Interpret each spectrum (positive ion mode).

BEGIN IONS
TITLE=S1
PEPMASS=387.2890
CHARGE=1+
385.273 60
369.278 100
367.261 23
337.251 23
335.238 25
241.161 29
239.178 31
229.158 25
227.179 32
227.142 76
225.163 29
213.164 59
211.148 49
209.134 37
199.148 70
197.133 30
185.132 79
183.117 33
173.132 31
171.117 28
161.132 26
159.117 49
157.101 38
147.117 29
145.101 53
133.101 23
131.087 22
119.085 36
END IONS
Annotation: Composition C25H39O3+; not identified further. Likely class: Steroids and steroid derivatives. Possibly formed in the source. RT 5.6 min.
Peak formulas, by exact mass: m/z 119.085 C9H11+; m/z 133.101 C10H13+; m/z 145.101 C11H13+; m/z 147.117 C11H15+; m/z 157.101 C12H13+; m/z 159.117 C12H15+; m/z 161.132 C12H17+; m/z 171.117 C13H15+; m/z 173.132 C13H17+; m/z 183.117 C14H15+; m/z 185.132 C14H17+; m/z 197.133 C15H17+; m/z 199.148 C15H19+; m/z 211.148 C16H19+; m/z 213.164 C16H21+; m/z 227.142 C16H19O+; m/z 227.179 C17H23+; m/z 229.158 C16H21O+; m/z 335.238 C24H31O+ loss of CH8O2; m/z 369.278 C25H37O2+ loss of H2O

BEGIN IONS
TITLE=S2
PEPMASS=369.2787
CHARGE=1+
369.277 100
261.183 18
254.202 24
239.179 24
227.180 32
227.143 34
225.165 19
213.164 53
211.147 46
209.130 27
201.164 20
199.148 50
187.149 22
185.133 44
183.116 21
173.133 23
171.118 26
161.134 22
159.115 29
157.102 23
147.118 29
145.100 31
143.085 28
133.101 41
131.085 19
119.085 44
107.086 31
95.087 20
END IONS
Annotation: Composition C25H37O2+; not identified further. Likely class: Steroids and steroid derivatives. Possibly formed in the source. May be an in-source fragment of S1. RT 5.6 min.
Peak formulas, by exact mass: m/z 95.087 C7H11+; m/z 107.086 C8H11+; m/z 119.085 C9H11+; m/z 131.085 C10H11+; m/z 133.101 C10H13+; m/z 143.085 C11H11+; m/z 147.118 C11H15+; m/z 157.102 C12H13+; m/z 171.118 C13H15+; m/z 173.133 C13H17+; m/z 185.133 C14H17+; m/z 187.149 C14H19+; m/z 199.148 C15H19+; m/z 201.164 C15H21+; m/z 211.147 C16H19+; m/z 213.164 C16H21+; m/z 227.143 C16H19O+; m/z 227.180 C17H23+; m/z 239.179 C18H23+; m/z 254.202 C19H26+•; m/z 369.277 C25H37O2+ (precursor)

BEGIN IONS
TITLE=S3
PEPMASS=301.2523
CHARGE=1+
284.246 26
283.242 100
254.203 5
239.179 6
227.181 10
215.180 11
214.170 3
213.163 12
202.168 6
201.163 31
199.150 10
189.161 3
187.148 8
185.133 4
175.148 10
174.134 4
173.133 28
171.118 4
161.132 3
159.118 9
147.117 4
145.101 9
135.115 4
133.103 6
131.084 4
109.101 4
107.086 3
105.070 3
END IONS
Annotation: Composition C21H33O+; not identified further. RT 5.5 min.
Peak formulas, by exact mass: m/z 109.101 C8H13+; m/z 145.101 C11H13+; m/z 147.117 C11H15+; m/z 159.118 C12H15+; m/z 173.133 C13H17+; m/z 175.148 C13H19+; m/z 185.133 C14H17+; m/z 187.148 C14H19+; m/z 201.163 C15H21+; m/z 213.163 C16H21+ loss of C5H12O; m/z 215.180 C16H23+ loss of C5H10O; m/z 239.179 C18H23+ loss of C3H10O; m/z 283.242 C21H31+ loss of H2O

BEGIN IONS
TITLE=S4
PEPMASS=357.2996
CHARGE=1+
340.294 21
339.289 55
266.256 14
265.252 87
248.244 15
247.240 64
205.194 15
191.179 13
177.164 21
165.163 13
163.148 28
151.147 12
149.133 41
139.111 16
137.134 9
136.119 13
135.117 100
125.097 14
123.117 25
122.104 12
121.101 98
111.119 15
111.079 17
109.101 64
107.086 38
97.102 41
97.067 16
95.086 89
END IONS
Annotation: C21H41O4+; most likely C21H40O4 as [M+H]+. No structure assigned. RT 7.2 min.
Peak formulas, by exact mass: m/z 95.086 C7H11+; m/z 97.102 C7H13+; m/z 107.086 C8H11+; m/z 109.101 C8H13+; m/z 111.079 C7H11O+; m/z 121.101 C9H13+; m/z 123.117 C9H15+; m/z 135.117 C10H15+; m/z 139.111 C9H15O+; m/z 149.133 C11H17+; m/z 151.147 C11H19+; m/z 163.148 C12H19+; m/z 165.163 C12H21+; m/z 177.164 C13H21+; m/z 191.179 C14H23+; m/z 265.252 C18H33O+ loss of C3H8O3; m/z 339.289 C21H39O3+ loss of H2O

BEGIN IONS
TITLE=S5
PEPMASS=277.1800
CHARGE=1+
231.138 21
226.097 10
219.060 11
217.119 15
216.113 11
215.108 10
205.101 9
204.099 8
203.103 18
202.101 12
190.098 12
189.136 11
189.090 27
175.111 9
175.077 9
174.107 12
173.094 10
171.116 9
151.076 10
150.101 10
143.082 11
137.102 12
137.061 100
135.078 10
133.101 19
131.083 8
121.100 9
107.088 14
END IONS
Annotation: Composition C17H25O3+; not identified further. Another ion of the same compound would help confirm this. RT 4.9 min.
Peak formulas, by exact mass: m/z 133.101 C10H13+; m/z 137.061 C8H9O2+; m/z 151.076 C9H11O2+; m/z 171.116 C13H15+; m/z 175.111 C12H15O+; m/z 189.090 C12H13O2+ loss of C5H12O; m/z 215.108 C14H15O2+ loss of C3H10O; m/z 231.138 C15H19O2+ loss of C2H6O

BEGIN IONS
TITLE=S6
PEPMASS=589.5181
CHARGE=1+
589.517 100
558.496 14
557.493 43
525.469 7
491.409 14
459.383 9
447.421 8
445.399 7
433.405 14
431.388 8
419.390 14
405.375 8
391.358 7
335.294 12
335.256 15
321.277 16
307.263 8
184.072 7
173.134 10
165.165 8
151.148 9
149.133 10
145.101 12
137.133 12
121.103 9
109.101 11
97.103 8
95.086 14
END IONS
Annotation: Composition C38H69O4+; not identified further. RT 7.0 min.
Peak formulas, by exact mass: m/z 95.086 C7H11+; m/z 109.101 C8H13+; m/z 137.133 C10H17+; m/z 145.101 C11H13+; m/z 151.148 C11H19+; m/z 184.072 C9H12O4+•; m/z 307.263 C20H35O2+; m/z 335.294 C22H39O2+; m/z 391.358 C26H47O2+; m/z 419.390 C28H51O2+; m/z 431.388 C29H51O2+; m/z 433.405 C29H53O2+; m/z 447.421 C30H55O2+; m/z 459.383 C30H51O3+; m/z 491.409 C31H55O4+ loss of C7H14; m/z 557.493 C37H65O3+ loss of CH4O; m/z 589.517 C38H69O4+ (precursor)

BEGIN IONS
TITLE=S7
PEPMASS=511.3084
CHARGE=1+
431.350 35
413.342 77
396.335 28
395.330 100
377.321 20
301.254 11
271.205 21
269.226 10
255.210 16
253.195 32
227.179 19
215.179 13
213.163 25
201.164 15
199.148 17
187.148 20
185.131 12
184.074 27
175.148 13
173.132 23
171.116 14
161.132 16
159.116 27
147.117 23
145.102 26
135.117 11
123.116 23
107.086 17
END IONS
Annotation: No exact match. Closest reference: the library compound, CC(CCCC(C)(O)COS(=O)(=O)O)C1CCC2C3C(O)CC4CC(O)CCC4(C)C3CC(O)C12C ([M+H-2H2O]+ 497.2931), shifted by +14.0157 (+CH2). Ion formula C28H47O6S+. Likely change: one more CH2 (methylated form or homolog). The formula is firmer than the structure. RT 5.0 min.
Peak formulas, by exact mass: m/z 107.086 C8H11+; m/z 123.116 C9H15+; m/z 135.117 C10H15+; m/z 145.102 C11H13+; m/z 147.117 C11H15+; m/z 161.132 C12H17+; m/z 171.116 C13H15+; m/z 173.132 C13H17+; m/z 175.148 C13H19+; m/z 187.148 C14H19+; m/z 199.148 C15H19+; m/z 201.164 C15H21+; m/z 213.163 C16H21+; m/z 215.179 C16H23+; m/z 227.179 C17H23+; m/z 253.195 C19H25+; m/z 255.210 C19H27+; m/z 269.226 C20H29+; m/z 413.342 C28H45O2+ loss of H2O4S; m/z 431.350 C28H47O3+ loss of SO3

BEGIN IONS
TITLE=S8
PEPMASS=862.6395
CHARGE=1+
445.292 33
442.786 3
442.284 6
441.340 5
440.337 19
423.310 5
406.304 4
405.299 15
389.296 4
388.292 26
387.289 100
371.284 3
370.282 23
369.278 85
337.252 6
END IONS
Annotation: Composition C50H88NO10+; not identified further. Another ion of the same compound would help confirm this. RT 5.5 min.
Peak formulas, by exact mass: m/z 337.252 C24H33O+; m/z 369.278 C25H37O2+; m/z 387.289 C25H39O3+; m/z 405.299 C25H41O4+; m/z 423.310 C25H43O5+; m/z 440.337 C25H46NO5+

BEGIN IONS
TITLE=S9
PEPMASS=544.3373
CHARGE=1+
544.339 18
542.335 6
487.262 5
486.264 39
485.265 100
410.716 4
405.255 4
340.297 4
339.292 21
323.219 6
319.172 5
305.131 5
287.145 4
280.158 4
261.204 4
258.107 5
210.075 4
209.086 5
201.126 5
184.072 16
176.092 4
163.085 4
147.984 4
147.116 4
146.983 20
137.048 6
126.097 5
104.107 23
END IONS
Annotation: C26H52NNaO7P+; most likely C26H52NO7P as [M+Na]+. No structure assigned. RT 6.0 min.
Peak formulas, by exact mass: m/z 104.107 C5H14NO+; m/z 146.983 C4H4O4P+; m/z 176.092 C7H14NO4+; m/z 210.075 C10H12NO4+; m/z 323.219 C17H32NaO4+; m/z 339.292 C24H37N+•; m/z 485.265 C23H43NaO7P+ loss of C3H9N

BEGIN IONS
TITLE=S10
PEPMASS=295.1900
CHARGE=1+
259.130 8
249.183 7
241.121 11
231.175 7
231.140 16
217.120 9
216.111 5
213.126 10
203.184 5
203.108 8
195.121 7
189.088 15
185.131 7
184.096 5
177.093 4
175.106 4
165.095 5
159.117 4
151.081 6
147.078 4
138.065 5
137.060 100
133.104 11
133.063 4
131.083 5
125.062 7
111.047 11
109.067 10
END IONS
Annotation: Composition C17H27O4+; not identified further. RT 4.9 min.
Peak formulas, by exact mass: m/z 137.060 C8H9O2+; m/z 159.117 C12H15+; m/z 231.175 C16H23O+ loss of CH2O2 + H2O

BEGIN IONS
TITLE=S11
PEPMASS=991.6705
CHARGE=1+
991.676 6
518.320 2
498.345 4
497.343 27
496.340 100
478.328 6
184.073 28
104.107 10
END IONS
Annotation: Composition C48H101N2O14P2+; not identified further. RT 5.8 min.
Peak formulas, by exact mass: m/z 104.107 C5H14NO+; m/z 184.073 C5H15NO4P+; m/z 478.328 C24H49NO6P+; m/z 496.340 C24H51NO7P+; m/z 991.676 C48H101N2O14P2+ (precursor)

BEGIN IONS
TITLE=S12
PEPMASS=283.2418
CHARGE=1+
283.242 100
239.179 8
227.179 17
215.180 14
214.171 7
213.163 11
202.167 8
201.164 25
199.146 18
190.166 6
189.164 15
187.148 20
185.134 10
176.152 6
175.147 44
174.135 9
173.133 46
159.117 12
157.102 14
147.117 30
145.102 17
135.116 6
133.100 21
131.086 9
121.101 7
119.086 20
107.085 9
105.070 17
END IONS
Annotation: Composition C21H31+; not identified further. RT 5.5 min.
Peak formulas, by exact mass: m/z 105.070 C8H9+; m/z 107.085 C8H11+; m/z 119.086 C9H11+; m/z 121.101 C9H13+; m/z 131.086 C10H11+; m/z 133.100 C10H13+; m/z 135.116 C10H15+; m/z 145.102 C11H13+; m/z 147.117 C11H15+; m/z 157.102 C12H13+; m/z 159.117 C12H15+; m/z 173.133 C13H17+; m/z 175.147 C13H19+; m/z 187.148 C14H19+ loss of C7H12; m/z 189.164 C14H21+ loss of C7H10; m/z 201.164 C15H21+ loss of C6H10; m/z 213.163 C16H21+ loss of C5H10; m/z 214.171 C16H22+•; m/z 227.179 C17H23+ loss of C4H8; m/z 239.179 C18H23+ loss of C3H8; m/z 283.242 C21H31+ (precursor)

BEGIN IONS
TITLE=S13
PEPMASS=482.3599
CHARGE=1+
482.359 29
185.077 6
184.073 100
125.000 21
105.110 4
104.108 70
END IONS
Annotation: Composition C24H53NO6P+; not identified further. Likely class: Glycerophospholipids. RT 6.0 min.
Peak formulas, by exact mass: m/z 104.108 C5H14NO+; m/z 125.000 C2H6O4P+; m/z 184.073 C5H15NO4P+; m/z 482.359 C24H53NO6P+ (precursor)

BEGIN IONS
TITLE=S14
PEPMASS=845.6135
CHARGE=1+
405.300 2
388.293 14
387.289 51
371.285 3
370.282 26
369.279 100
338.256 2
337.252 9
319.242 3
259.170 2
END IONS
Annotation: Composition C50H85O10+; not identified further. RT 5.6 min.
Ranked candidates for C25H42O5 [2M+H]+: Cholic Acid, Methyl Ester, COC(=O)CCC(C)C1CCC2C3C(O)CC4CC(O)CCC4(C)C3CC(O)C12C, p=30%; COC(=O)CCC(C)C1CC(O)C2C3C(O)CC4CC(O)CCC4(C)C3CCC12C, p=4%; COC(=O)CCC(C)C1CCC2C3CCC4(O)CC(O)CCC4(C)C3CC(O)C12C, p=3%; something else, p=63%
Peak formulas, by exact mass: m/z 337.252 C24H33O+; m/z 369.279 C25H37O2+; m/z 387.289 C25H39O3+

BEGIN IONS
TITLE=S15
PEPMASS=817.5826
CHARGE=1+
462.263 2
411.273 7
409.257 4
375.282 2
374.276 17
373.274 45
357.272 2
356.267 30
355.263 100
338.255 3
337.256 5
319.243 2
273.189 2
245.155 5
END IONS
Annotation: Composition C48H81O10+; not identified further. RT 4.9 min.
Ranked candidates for C24H40O5 [2M+H]+: cholic acid, CC(CCC(=O)O)C1CCC2C3C(O)CC4CC(O)CCC4(C)C3CC(O)C12C, p=30%; something else, p=70%
Peak formulas, by exact mass: m/z 355.263 C24H35O2+; m/z 373.274 C24H37O3+; m/z 411.273 C23H39O6+

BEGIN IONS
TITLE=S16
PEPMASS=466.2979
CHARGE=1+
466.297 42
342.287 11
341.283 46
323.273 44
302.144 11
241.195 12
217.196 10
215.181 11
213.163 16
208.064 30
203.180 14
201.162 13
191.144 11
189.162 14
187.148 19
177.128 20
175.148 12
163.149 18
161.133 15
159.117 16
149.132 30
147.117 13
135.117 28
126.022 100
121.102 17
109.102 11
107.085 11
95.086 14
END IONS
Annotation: Composition C26H44NO4S+; not identified further. RT 5.1 min.
Peak formulas, by exact mass: m/z 95.086 C7H11+; m/z 107.085 C8H11+; m/z 109.102 C8H13+; m/z 121.102 C9H13+; m/z 126.022 C2H8NO3S+; m/z 135.117 C10H15+; m/z 147.117 C11H15+; m/z 149.132 C11H17+; m/z 159.117 C12H15+; m/z 161.133 C12H17+; m/z 163.149 C12H19+; m/z 175.148 C13H19+; m/z 177.128 C12H17O+; m/z 187.148 C14H19+; m/z 191.144 C13H19O+; m/z 203.180 C15H23+; m/z 208.064 C7H14NO4S+; m/z 217.196 C16H25+; m/z 241.195 C18H25+; m/z 323.273 C24H35+; m/z 341.283 C24H37O+; m/z 466.297 C26H44NO4S+ (precursor)

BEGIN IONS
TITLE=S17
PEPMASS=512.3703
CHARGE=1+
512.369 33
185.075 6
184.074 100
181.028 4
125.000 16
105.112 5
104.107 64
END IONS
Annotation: Composition C25H55NO7P+; not identified further. RT 5.8 min.
Peak formulas, by exact mass: m/z 104.107 C5H14NO+; m/z 125.000 C2H6O4P+; m/z 184.074 C5H15NO4P+; m/z 512.369 C25H55NO7P+ (precursor)

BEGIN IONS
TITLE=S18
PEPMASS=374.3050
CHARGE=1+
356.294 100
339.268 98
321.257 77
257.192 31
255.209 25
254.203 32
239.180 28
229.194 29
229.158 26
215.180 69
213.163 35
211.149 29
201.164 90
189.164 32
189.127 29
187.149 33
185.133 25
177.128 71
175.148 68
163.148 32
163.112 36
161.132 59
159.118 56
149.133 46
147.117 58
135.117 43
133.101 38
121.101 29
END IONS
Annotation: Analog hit: glycodeoxycholic acid | CC(CCC(=O)NCC(=O)O)C1CCC2C3CCC4CC(O)CCC4(C)C3CC(O)C12C | [M+H-H2O]+ | delta -58.0055 | -C2H2O2. That gives C24H40NO2+. The formula is firmer than the structure. RT 5.0 min.
Peak formulas, by exact mass: m/z 121.101 C9H13+; m/z 133.101 C10H13+; m/z 135.117 C10H15+; m/z 147.117 C11H15+; m/z 149.133 C11H17+; m/z 159.118 C12H15+; m/z 161.132 C12H17+; m/z 175.148 C13H19+; m/z 177.128 C12H17O+; m/z 185.133 C14H17+; m/z 187.149 C14H19+; m/z 189.127 C13H17O+; m/z 189.164 C14H21+; m/z 201.164 C15H21+; m/z 213.163 C16H21+; m/z 215.180 C16H23+; m/z 229.158 C16H21O+; m/z 321.257 C24H33+ loss of 2 H2O + NH3; m/z 339.268 C24H35O+ loss of H2O + NH3; m/z 356.294 C24H38NO+ loss of H2O

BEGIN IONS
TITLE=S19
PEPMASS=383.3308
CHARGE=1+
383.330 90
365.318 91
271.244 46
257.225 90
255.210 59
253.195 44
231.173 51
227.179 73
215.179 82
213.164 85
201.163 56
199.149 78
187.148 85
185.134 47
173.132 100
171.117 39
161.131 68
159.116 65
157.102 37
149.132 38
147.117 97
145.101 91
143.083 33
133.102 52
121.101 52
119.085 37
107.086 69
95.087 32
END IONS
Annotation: Composition C27H43O+; not identified further. Likely class: Steroids and steroid derivatives. RT 5.2 min.
Peak formulas, by exact mass: m/z 95.087 C7H11+; m/z 107.086 C8H11+; m/z 119.085 C9H11+; m/z 121.101 C9H13+; m/z 145.101 C11H13+; m/z 147.117 C11H15+; m/z 149.132 C11H17+; m/z 157.102 C12H13+; m/z 159.116 C12H15+; m/z 171.117 C13H15+; m/z 173.132 C13H17+; m/z 187.148 C14H19+; m/z 199.149 C15H19+; m/z 201.163 C15H21+; m/z 213.164 C16H21+; m/z 215.179 C16H23+; m/z 227.179 C17H23+; m/z 253.195 C19H25+; m/z 255.210 C19H27+; m/z 383.330 C27H43O+ (precursor)

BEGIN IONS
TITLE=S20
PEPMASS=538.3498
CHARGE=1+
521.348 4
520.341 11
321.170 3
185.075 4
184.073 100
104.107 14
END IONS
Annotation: C26H53NO8P+; most likely C26H52NO8P as [M+H]+. No structure assigned. RT 5.1 min.
Peak formulas, by exact mass: m/z 104.107 C5H14NO+; m/z 184.073 C5H15NO4P+; m/z 520.341 C26H51NO7P+ loss of H2O

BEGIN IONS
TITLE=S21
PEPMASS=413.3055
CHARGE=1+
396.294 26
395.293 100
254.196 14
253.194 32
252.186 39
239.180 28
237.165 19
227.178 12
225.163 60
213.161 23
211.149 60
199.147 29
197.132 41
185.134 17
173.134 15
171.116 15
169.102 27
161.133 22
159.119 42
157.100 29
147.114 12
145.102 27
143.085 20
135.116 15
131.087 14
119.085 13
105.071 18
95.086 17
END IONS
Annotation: C27H41O3+; most likely C27H44O5 as [M+H-2H2O]+. No structure assigned. RT 6.1 min.
Peak formulas, by exact mass: m/z 95.086 C7H11+; m/z 119.085 C9H11+; m/z 143.085 C11H11+; m/z 145.102 C11H13+; m/z 161.133 C12H17+; m/z 169.102 C13H13+; m/z 171.116 C13H15+; m/z 197.132 C15H17+; m/z 199.147 C15H19+; m/z 211.149 C16H19+; m/z 239.180 C18H23+; m/z 252.186 C19H24+•; m/z 395.293 C27H39O2+ loss of H2O

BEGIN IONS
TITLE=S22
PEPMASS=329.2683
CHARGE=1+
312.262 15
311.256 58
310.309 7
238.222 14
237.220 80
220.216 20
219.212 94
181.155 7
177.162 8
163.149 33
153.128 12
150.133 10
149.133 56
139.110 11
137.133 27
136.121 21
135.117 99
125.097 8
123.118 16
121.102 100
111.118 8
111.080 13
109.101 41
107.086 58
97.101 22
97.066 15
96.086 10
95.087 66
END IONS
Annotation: C19H37O4+; most likely C19H36O4 as [M+H]+. No structure assigned. RT 6.6 min.
Peak formulas, by exact mass: m/z 97.101 C7H13+; m/z 107.086 C8H11+; m/z 109.101 C8H13+; m/z 111.080 C7H11O+; m/z 111.118 C8H15+; m/z 121.102 C9H13+; m/z 135.117 C10H15+; m/z 137.133 C10H17+; m/z 149.133 C11H17+; m/z 153.128 C10H17O+; m/z 163.149 C12H19+

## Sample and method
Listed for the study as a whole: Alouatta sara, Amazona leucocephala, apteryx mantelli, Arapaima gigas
MS platform: maXis
Sample: extract: methanol, 6x diluted; method: Kinetex Polar C18, qTOF maXis, positive mode
Study: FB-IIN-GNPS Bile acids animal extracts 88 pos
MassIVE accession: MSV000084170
